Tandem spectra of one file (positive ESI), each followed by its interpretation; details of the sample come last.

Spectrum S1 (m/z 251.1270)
251.1269:100[C14H19O4+ precursor] 233.1532:18 233.1170:64[C14H17O3+ (H2O lost)] 233.0805:16 215.1066:17[C14H15O2+ (2 H2O lost)] 209.1173:20[C12H17O3+ (C2H2O lost)] 205.1221:67[C13H17O2+ (CH2O2 lost)] 205.0859:24[C12H13O3+ (C2H6O lost)] 191.1065:40[C12H15O2+ (C2H4O2 lost)] 187.1117:34[C13H15O+ (CH2O2 + H2O lost)] 177.0907:21[C11H13O2+ (C3H6O2 lost)] 163.1116:21[C11H15O+ (C3H4O3 lost)] 163.0750:19[C10H11O2+ (C4H8O2 lost)] 159.1167:21[C12H15+ (C2H4O4 lost)] 149.0959:16[C10H13O+] 145.1011:19[C11H13+] 98.9841:31 59.0493:65[C3H7O+]
Annotation: Ion C14H19O4+, likely [M+H]+ of C14H18O4; structure open. tR 13.6 min.

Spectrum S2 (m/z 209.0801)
209.0809:52[C11H13O4+ precursor] 191.1066:68 191.0703:26[C11H11O3+ (H2O lost)] 181.0858:100[C10H13O3+ (CO lost)] 177.0546:20[C10H9O3+ (CH4O lost)] 167.1067:15 165.1273:69 163.1116:73 163.0753:22[C10H11O2+ (CH2O2 lost)] 149.0960:55 145.1010:23 139.0752:14[C8H11O2+ (C3H2O2 lost)] 135.1169:14 135.0803:25[C9H11O+ (C2H2O3 lost)] 121.1011:32[C9H13+ (C2O4 lost)] 121.0647:20[C8H9O+ (C3H4O3 lost)] 109.0648:17[C7H9O+] 107.0855:25[C8H11+]
Annotation: Composition C11H13O4+; not identified further. tR 13.6 min.

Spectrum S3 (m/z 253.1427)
253.1425:53[C14H21O4+ precursor] 235.1326:100[C14H19O3+ (H2O lost)] 235.0960:27 217.1223:26[C14H17O2+ (2 H2O lost)] 207.1376:31[C13H19O2+ (CH2O2 lost)] 207.1013:59[C12H15O3+ (C2H6O lost)] 207.0655:28 193.1226:32[C12H17O2+ (C2H4O2 lost)] 193.0861:24[C11H13O3+ (C3H8O lost)] 189.1274:27[C13H17O+ (CH2O2 + H2O lost)] 179.1064:22[C11H15O2+ (C3H6O2 lost)] 175.1118:21[C12H15O+ (C2H6O3 lost)] 161.0963:21[C11H13O+ (C3H8O3 lost)] 151.0753:28[C9H11O2+] 147.1168:19[C11H15+] 123.0806:20[C8H11O+] 98.9841:23 85.0648:29[C5H9O+]
Annotation: Composition C14H21O4+; not identified further. tR 13.8 min.

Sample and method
Instrument: Q Exactive HF
Study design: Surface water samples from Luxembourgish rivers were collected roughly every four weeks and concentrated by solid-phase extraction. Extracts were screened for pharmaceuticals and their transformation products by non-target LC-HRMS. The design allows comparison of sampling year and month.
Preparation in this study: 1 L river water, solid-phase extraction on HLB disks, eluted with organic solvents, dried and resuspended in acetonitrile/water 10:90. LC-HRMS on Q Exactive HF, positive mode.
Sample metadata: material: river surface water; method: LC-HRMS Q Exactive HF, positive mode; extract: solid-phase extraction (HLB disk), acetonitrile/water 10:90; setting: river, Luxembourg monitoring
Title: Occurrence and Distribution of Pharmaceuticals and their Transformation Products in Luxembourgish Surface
